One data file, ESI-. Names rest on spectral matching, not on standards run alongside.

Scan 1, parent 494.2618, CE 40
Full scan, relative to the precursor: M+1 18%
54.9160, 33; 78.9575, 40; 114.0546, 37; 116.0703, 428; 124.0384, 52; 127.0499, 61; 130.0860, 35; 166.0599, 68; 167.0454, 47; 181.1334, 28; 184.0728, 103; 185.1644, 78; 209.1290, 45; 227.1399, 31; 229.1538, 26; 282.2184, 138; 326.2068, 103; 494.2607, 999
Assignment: C23H36N5O7-; most likely C23H37N5O7 as [M-H]-. No structure assigned. Estimated probability 0.96. tR 332 s.
Peak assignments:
  114.0546: C5H8NO2-
  116.0703: C5H10NO2-
  124.0384: C6H6NO2-
  127.0499: C5H7N2O2-
  130.0860: C6H12NO2-
  166.0599: C7H8N3O2-
  167.0454: C7H7N2O3-
  181.1334: C10H17N2O-
  185.1644: C10H21N2O-
  209.1290: C11H17N2O2-
  227.1399: C11H19N2O3-
  229.1538: C11H21N2O3-
  326.2068: C16H28N3O4-
  494.2607: precursor

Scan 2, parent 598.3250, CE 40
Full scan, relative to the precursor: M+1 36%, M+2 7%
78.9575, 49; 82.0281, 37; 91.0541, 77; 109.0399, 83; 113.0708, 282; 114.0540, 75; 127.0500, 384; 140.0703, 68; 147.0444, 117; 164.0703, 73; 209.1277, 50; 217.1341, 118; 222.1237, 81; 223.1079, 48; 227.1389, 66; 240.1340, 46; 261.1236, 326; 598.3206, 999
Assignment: Unassigned. tR 332 s.

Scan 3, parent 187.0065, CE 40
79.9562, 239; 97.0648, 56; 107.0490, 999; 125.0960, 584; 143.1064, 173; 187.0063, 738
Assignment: C7H7O4S-; most likely C7H8O4S as [M-H]-. No structure assigned. Estimated probability 1.00. tR 332 s.
Chance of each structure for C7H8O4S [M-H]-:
  o-cresol sulfate, Cc1ccccc1OS(=O)(=O)O, p=0.10
  p-Cresol sulfate, Cc1ccc(OS(=O)(=O)O)cc1, p=0.09
  (3-methylphenyl) hydrogen sulfate, Cc1cccc(OS(=O)(=O)O)c1, p=0.04
  none of these, p=0.77
Peak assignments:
  107.0490: C7H7O- (loss of SO3)
  187.0063: precursor

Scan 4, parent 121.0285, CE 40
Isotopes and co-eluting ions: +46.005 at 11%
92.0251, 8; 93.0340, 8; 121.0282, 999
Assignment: C7H5O2-; most likely C7H6O2 as [M-H]-. No structure assigned. Estimated probability 1.00. tR 332 s.
Chance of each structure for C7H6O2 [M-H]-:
  4-hydroxybenzaldehyde, O=Cc1ccc(O)cc1, p=0.30
  3-Hydroxybenzaldehyde, O=Cc1cccc(O)c1, p=0.21
  3-(hydroxymethylidene)cyclopenta-1,4-diene-1-carbaldehyde, O=CC1=CC(=CO)C=C1, p=0.18
  none of these, p=0.31
Peak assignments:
  93.0340: C6H5O- (loss of CO)
  121.0282: precursor

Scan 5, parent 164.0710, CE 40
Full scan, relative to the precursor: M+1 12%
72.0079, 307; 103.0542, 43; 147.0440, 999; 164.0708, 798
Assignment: Ion formula C9H10NO2-; adduct and structure open. Estimated probability 1.00. tR 333 s.
Peak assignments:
  72.0079: C2H2NO2- (loss of C7H8)
  103.0542: C8H7- (loss of CH3NO2)
  147.0440: C9H7O2- (loss of NH3)
  164.0708: precursor

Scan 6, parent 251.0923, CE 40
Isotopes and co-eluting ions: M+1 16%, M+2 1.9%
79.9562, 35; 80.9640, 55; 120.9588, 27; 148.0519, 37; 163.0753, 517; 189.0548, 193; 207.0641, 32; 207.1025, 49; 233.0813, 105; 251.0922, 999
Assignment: C13H15O5-; most likely C13H16O5 as [M-H]-. No structure assigned. Estimated probability 0.99. tR 333 s.
Chance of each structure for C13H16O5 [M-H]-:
  Dihydrocitrinin, Cc1c(O)c(C(=O)O)c(O)c2c1C(C)C(C)OC2, p=0.14
  Cc1c(O)cc2c(c1O)C(=O)OC(CC(C)O)C2 (in silico), p=0.05
  none of these, p=0.81
Peak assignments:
  163.0753: C10H11O2- (loss of C3H4O3)
  189.0548: C11H9O3- (loss of C2H6O2)
  207.0641: C11H11O4- (loss of C2H4O)
  207.1025: C12H15O3- (loss of CO2)
  233.0813: C13H13O4- (loss of H2O)
  251.0922: precursor

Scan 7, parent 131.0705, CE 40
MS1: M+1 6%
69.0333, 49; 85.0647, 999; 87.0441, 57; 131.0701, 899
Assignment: Ion formula C6H11O3-; adduct and structure open. Likely class: Fatty Acyls. Estimated probability 1.00. tR 333 s.
Peak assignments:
  69.0333: C4H5O- (loss of C2H6O2)
  85.0647: C5H9O- (loss of CH2O2)
  87.0441: C4H7O2- (loss of C2H4O)
  131.0701: precursor

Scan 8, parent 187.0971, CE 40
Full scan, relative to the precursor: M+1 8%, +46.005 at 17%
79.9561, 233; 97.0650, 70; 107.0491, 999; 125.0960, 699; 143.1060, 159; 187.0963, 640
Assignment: Ion formula C9H15O4-; adduct and structure open. Likely class: Fatty Acyls. Estimated probability 1.00. tR 333 s.
Peak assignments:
  97.0650: C6H9O- (loss of C3H6O3)
  107.0491: C7H7O- (loss of C2H8O3)
  125.0960: C8H13O- (loss of CH2O3)
  143.1060: C8H15O2- (loss of CO2)
  187.0963: precursor

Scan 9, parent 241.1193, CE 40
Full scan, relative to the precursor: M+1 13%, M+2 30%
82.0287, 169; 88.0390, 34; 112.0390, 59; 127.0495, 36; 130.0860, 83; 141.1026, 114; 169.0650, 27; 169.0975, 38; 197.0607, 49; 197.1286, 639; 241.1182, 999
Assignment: C11H17N2O4-; most likely C11H18N2O4 as [M-H]-. No structure assigned. Likely class: Carboxylic acids and derivatives. Estimated probability 0.97. tR 333 s.
Chance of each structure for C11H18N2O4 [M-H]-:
  Pyroglutamylleucine, CC(C)CC(NC(=O)C1CCC(=O)N1)C(=O)O, p=0.41
  PyroglutamylIsoleucine, CCC(C)C(NC(=O)C1CCC(=O)N1)C(=O)O, p=0.28
  2-[(5-oxopyrrolidine-2-carbonyl)amino]hexanoic acid, CCCCC(NC(=O)C1CCC(=O)N1)C(=O)O, p=0.05
  none of these, p=0.26
Peak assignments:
  82.0287: C4H4NO-
  88.0390: C3H6NO2-
  112.0390: C5H6NO2-
  127.0495: C5H7N2O2-
  130.0860: C6H12NO2-
  141.1026: C7H13N2O-
  169.0975: C8H13N2O2- (loss of C3H4O2)
  197.1286: C10H17N2O2- (loss of CO2)
  241.1182: precursor

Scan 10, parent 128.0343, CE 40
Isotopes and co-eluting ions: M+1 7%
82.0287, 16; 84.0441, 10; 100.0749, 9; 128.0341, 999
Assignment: Ion formula C5H6NO3-; adduct and structure open. Likely class: Carboxylic acids and derivatives. Estimated probability 0.97. tR 334 s.
Peak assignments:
  82.0287: C4H4NO- (loss of CH2O2)
  84.0441: C4H6NO- (loss of CO2)
  128.0341: precursor

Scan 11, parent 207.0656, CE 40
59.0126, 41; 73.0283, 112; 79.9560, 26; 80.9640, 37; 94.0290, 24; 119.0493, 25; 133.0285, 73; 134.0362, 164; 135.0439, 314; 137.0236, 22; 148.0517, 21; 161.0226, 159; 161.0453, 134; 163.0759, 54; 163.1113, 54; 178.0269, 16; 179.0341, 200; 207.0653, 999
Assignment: [M-H]- of C11H12O4. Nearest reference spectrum Ethyl caffeate, CCOC(=O)C=Cc1ccc(O)c(O)c1; the fit is partial, so an isomer is as likely. tR 334 s.
Peak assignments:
  133.0285: C8H5O2- (loss of C3H6O2)
  135.0439: C8H7O2- (loss of C3H4O2)
  137.0236: C7H5O3- (loss of C4H6O)
  161.0226: C9H5O3- (loss of C2H6O)
  179.0341: C9H7O4- (loss of C2H4)
  207.0653: precursor

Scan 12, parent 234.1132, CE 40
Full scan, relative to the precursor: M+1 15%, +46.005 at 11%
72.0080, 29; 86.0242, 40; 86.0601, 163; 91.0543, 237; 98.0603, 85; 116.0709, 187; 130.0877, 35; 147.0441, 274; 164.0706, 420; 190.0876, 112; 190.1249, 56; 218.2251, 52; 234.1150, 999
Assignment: No annotation. tR 334 s.

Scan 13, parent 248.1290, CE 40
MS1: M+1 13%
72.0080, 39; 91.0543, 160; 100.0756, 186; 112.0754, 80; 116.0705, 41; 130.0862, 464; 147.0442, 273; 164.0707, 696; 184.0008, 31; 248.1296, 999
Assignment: No annotation. tR 334 s.

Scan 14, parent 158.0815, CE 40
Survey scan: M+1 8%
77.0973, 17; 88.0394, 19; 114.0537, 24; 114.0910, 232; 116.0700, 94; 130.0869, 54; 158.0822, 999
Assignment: Ion formula C7H12NO3-; adduct and structure open. Estimated probability 1.00. tR 334 s.
Peak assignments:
  88.0394: C3H6NO2- (loss of C4H6O)
  114.0537: C5H8NO2- (loss of C2H4O)
  114.0910: C6H12NO- (loss of CO2)
  116.0700: C5H10NO2- (loss of C2H2O)
  130.0869: C6H12NO2- (loss of CO)
  158.0822: precursor

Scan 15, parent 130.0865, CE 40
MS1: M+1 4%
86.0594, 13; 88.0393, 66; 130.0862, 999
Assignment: Ion formula C6H12NO2-; adduct and structure open. Estimated probability 1.00. tR 335 s.
Peak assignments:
  86.0594: C4H8NO- (loss of C2H4O)
  88.0393: C3H6NO2- (loss of C3H6)
  130.0862: precursor

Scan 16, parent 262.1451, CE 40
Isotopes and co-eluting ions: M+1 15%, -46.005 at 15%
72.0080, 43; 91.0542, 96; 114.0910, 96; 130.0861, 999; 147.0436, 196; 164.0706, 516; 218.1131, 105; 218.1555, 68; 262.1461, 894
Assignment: Unassigned. tR 335 s.

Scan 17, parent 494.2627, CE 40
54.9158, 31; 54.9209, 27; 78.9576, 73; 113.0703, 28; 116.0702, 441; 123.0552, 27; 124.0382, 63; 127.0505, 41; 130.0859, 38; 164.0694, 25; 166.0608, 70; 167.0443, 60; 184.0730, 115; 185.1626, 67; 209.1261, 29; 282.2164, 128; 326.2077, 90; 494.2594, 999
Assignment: C23H36N5O7-; most likely C23H37N5O7 as [M-H]-. No structure assigned. Likely class: Polypeptides. Estimated probability 0.96. tR 336 s.
Peak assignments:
  113.0703: C5H9N2O-
  116.0702: C5H10NO2-
  123.0552: C6H7N2O-
  127.0505: C5H7N2O2-
  130.0859: C6H12NO2-
  164.0694: C9H10NO2-
  166.0608: C7H8N3O2-
  167.0443: C7H7N2O3-
  282.2164: C15H28N3O2-
  494.2594: precursor

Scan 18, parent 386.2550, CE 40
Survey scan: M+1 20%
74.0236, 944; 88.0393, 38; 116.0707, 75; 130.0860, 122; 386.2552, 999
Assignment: Unknown. tR 336 s.

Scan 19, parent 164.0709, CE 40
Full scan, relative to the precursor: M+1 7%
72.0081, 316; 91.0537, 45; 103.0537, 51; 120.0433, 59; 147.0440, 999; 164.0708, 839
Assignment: Ion formula C9H10NO2-; adduct and structure open. May be an in-source fragment. Estimated probability 1.00. tR 336 s.
Peak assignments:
  72.0081: C2H2NO2- (loss of C7H8)
  91.0537: C7H7- (loss of C2H3NO2)
  103.0537: C8H7- (loss of CH3NO2)
  120.0433: C7H6NO- (loss of C2H4O)
  147.0440: C9H7O2- (loss of NH3)
  164.0708: precursor

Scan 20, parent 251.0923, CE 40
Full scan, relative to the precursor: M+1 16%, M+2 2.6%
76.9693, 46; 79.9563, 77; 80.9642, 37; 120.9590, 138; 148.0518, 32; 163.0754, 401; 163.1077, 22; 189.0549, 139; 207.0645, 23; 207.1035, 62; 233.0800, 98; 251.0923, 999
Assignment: C13H15O5-; most likely C13H16O5 as [M-H]-. No structure assigned. Estimated probability 0.99. tR 336 s.
Chance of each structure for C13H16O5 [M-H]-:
  Dihydrocitrinin, Cc1c(O)c(C(=O)O)c(O)c2c1C(C)C(C)OC2, p=0.14
  Cc1c(O)cc2c(c1O)C(=O)OC(CC(C)O)C2 (in silico), p=0.05
  none of these, p=0.81
Peak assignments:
  163.0754: C10H11O2- (loss of C3H4O3)
  189.0549: C11H9O3- (loss of C2H6O2)
  207.0645: C11H11O4- (loss of C2H4O)
  233.0800: C13H13O4- (loss of H2O)
  251.0923: precursor

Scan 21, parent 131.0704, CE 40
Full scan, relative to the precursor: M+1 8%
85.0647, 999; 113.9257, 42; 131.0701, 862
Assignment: Ion formula C6H11O3-; adduct and structure open. Estimated probability 1.00. tR 337 s.
Peak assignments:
  85.0647: C5H9O- (loss of CH2O2)
  131.0701: precursor

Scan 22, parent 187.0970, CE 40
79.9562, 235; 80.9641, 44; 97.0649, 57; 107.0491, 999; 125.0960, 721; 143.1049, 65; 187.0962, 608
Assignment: C9H15O4-; most likely C9H16O4 as [M-H]-. No structure assigned. Estimated probability 0.99. tR 337 s.
Chance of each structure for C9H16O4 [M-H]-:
  Azelaic acid, O=C(O)CCCCCCCC(=O)O, p=0.37
  3-ethylheptanedioic acid, CCC(CCCC(=O)O)CC(=O)O, p=0.12
  3,4-dimethylheptanedioic acid, CC(CCC(=O)O)C(C)CC(=O)O, p=0.10
  none of these, p=0.41
Peak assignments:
  97.0649: C6H9O- (loss of C3H6O3)
  107.0491: C7H7O- (loss of C2H8O3)
  125.0960: C8H13O- (loss of CH2O3)
  187.0962: precursor

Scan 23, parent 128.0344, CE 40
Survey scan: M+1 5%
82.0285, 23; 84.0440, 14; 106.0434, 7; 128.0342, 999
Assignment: Ion formula C5H6NO3-; adduct and structure open. May be an in-source fragment. Estimated probability 0.93. tR 337 s.
Peak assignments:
  82.0285: C4H4NO- (loss of CH2O2)
  84.0440: C4H6NO- (loss of CO2)
  128.0342: precursor

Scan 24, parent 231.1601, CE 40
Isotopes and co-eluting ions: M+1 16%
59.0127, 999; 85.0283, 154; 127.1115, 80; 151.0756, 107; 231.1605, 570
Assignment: No annotation. tR 337 s.

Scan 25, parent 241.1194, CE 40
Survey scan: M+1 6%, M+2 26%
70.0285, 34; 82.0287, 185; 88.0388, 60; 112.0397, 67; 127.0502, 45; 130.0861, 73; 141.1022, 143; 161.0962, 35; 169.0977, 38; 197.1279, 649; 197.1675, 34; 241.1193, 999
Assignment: C11H17N2O4-; most likely C11H18N2O4 as [M-H]-. No structure assigned. Likely class: Carboxylic acids and derivatives. Estimated probability 0.97. tR 337 s.
Chance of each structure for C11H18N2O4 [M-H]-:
  Pyroglutamylleucine, CC(C)CC(NC(=O)C1CCC(=O)N1)C(=O)O, p=0.41
  PyroglutamylIsoleucine, CCC(C)C(NC(=O)C1CCC(=O)N1)C(=O)O, p=0.28
  2-[(5-oxopyrrolidine-2-carbonyl)amino]hexanoic acid, CCCCC(NC(=O)C1CCC(=O)N1)C(=O)O, p=0.05
  none of these, p=0.26
Peak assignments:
  70.0285: C3H4NO-
  82.0287: C4H4NO-
  88.0388: C3H6NO2-
  112.0397: C5H6NO2-
  127.0502: C5H7N2O2-
  130.0861: C6H12NO2-
  141.1022: C7H13N2O-
  169.0977: C8H13N2O2- (loss of C3H4O2)
  197.1279: C10H17N2O2- (loss of CO2)
  241.1193: precursor

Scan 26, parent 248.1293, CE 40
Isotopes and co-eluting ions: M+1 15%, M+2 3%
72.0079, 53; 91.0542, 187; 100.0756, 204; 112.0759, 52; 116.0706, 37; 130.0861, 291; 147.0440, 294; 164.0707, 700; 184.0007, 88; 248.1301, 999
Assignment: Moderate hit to 2-pentanamido-3-phenylpropanoic acid, CCCCC(=O)NC(Cc1ccccc1)C(=O)O; C14H19NO3 as [M-H]-. The formula is firmer than the structure. tR 337 s.
Peak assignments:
  72.0079: C2H2NO2-
  91.0542: C7H7-
  100.0756: C5H10NO-
  112.0759: C6H10NO-
  147.0440: C9H7O2-
  164.0707: C9H10NO2- (loss of C5H8O)

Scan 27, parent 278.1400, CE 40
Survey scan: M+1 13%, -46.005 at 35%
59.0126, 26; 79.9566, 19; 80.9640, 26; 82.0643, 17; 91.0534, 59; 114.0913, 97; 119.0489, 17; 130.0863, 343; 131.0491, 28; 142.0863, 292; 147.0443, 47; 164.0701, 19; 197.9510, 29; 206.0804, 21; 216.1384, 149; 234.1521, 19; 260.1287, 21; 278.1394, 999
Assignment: Ion formula C15H20NO4-; adduct and structure open. Estimated probability 1.00. tR 338 s.
Peak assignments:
  59.0126: C2H3O2-
  82.0643: C5H8N-
  91.0534: C7H7-
  114.0913: C6H12NO-
  119.0489: C8H7O-
  130.0863: C6H12NO2-
  131.0491: C9H7O-
  142.0863: C7H12NO2-
  147.0443: C9H7O2-
  164.0701: C9H10NO2-
  206.0804: C11H12NO3- (loss of C4H8O)
  216.1384: C14H18NO- (loss of CH2O3)
  260.1287: C15H18NO3- (loss of H2O)
  278.1394: precursor

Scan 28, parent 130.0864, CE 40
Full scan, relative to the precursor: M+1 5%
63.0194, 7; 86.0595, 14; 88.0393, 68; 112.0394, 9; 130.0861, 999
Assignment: Ion formula C6H12NO2-; adduct and structure open. Likely class: Carboxylic acids and derivatives. Estimated probability 1.00. tR 338 s.
Peak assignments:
  86.0595: C4H8NO- (loss of C2H4O)
  88.0393: C3H6NO2- (loss of C3H6)
  130.0861: precursor

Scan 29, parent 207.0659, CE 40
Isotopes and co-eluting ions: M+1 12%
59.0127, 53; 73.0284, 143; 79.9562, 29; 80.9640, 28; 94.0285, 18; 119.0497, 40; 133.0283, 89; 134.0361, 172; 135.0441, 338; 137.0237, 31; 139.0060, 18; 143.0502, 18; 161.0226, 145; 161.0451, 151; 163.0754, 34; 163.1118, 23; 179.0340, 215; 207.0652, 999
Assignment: Tentative: Ethyl caffeate (C11H12O4, [M-H]-), CCOC(=O)C=Cc1ccc(O)c(O)c1, or a close isomer. tR 338 s.
Peak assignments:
  133.0283: C8H5O2- (loss of C3H6O2)
  135.0441: C8H7O2- (loss of C3H4O2)
  137.0237: C7H5O3- (loss of C4H6O)
  161.0226: C9H5O3- (loss of C2H6O)
  179.0340: C9H7O4- (loss of C2H4)
  207.0652: precursor
